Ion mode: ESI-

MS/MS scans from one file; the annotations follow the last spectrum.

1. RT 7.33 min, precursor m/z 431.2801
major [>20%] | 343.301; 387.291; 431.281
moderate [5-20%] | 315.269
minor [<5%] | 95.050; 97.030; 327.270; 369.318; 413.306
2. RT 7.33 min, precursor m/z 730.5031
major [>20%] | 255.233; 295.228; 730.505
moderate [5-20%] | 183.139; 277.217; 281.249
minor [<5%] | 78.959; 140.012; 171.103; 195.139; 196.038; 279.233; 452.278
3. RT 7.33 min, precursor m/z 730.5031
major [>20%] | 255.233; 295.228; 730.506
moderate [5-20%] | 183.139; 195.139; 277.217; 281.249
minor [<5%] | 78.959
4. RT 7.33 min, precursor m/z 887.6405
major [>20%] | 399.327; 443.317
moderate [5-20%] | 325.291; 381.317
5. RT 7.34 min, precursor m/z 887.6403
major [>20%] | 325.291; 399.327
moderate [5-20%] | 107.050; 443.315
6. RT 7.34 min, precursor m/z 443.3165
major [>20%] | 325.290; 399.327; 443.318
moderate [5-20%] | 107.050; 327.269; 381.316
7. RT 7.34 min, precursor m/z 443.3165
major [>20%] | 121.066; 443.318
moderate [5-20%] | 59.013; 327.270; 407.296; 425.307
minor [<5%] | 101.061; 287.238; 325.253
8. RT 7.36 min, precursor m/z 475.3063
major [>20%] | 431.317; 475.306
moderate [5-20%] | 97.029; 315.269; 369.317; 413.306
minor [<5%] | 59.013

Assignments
1 (431.2801): Ion formula C26H39O5-; adduct and structure open.
Peak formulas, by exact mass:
431.281 = C26H39O5- precursor
387.291 = C25H39O3- (loss of CO2)
343.301 = C24H39O- (loss of C2O4)
327.270 = C23H35O-
315.269 = C22H35O-
97.030 = C5H5O2-
95.050 = C6H7O-
2 (730.5031): [M-H]- of PE 34:2;O, C39H74NO9P. Estimated probability 0.99.
Peak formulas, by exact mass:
730.505 = C39H73NO9P- precursor
452.278 = C21H43NO7P-
295.228 = C18H31O3-
281.249 = C18H33O2-
279.233 = C18H31O2-
277.217 = C18H29O2-
255.233 = C16H31O2-
196.038 = C5H11NO5P-
195.139 = C12H19O2-
183.139 = C11H19O2-
171.103 = C9H15O3-
140.012 = C2H7NO4P-
78.959 = O3P-
3 (730.5031): [M-H]- of PE 34:2;O, C39H74NO9P. Estimated probability 1.00.
Peak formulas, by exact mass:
730.506 = C39H73NO9P- precursor
295.228 = C18H31O3-
281.249 = C18H33O2-
277.217 = C18H29O2-
255.233 = C16H31O2-
195.139 = C12H19O2-
183.139 = C11H19O2-
78.959 = O3P-
4 (887.6405): Ion formula C56H87O8-; adduct and structure open. Estimated probability 0.98.
Peak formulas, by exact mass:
443.317 = C28H43O4-
399.327 = C27H43O2-
381.317 = C27H41O-
325.291 = C24H37-
5 (887.6403): Ion formula C56H87O8-; adduct and structure open.
Peak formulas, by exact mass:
399.327 = C27H43O2-
325.291 = C24H37-
107.050 = C7H7O-
6 (443.3165): Ion formula C28H43O4-; adduct and structure open. Likely class: Steroids and steroid derivatives.
Peak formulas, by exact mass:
443.318 = C28H43O4- precursor
399.327 = C27H43O2- (loss of CO2)
381.316 = C27H41O- (loss of CH2O3)
327.269 = C23H35O-
325.290 = C24H37-
107.050 = C7H7O-
7 (443.3165): Ion formula C28H43O4-; adduct and structure open. Estimated probability 1.00.
Peak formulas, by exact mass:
443.318 = C28H43O4- precursor
425.307 = C28H41O3- (loss of H2O)
407.296 = C28H39O2- (loss of 2 H2O)
327.270 = C23H35O-
325.253 = C23H33O-
287.238 = C20H31O-
121.066 = C8H9O-
101.061 = C5H9O2-
59.013 = C2H3O2-
8 (475.3063): Ion formula C28H43O6-; adduct and structure open.
Peak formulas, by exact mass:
475.306 = C28H43O6- precursor
431.317 = C27H43O4- (loss of CO2)
413.306 = C27H41O3- (loss of CH2O3)
369.317 = C26H41O-
315.269 = C22H35O-
97.029 = C5H5O2-
59.013 = C2H3O2-
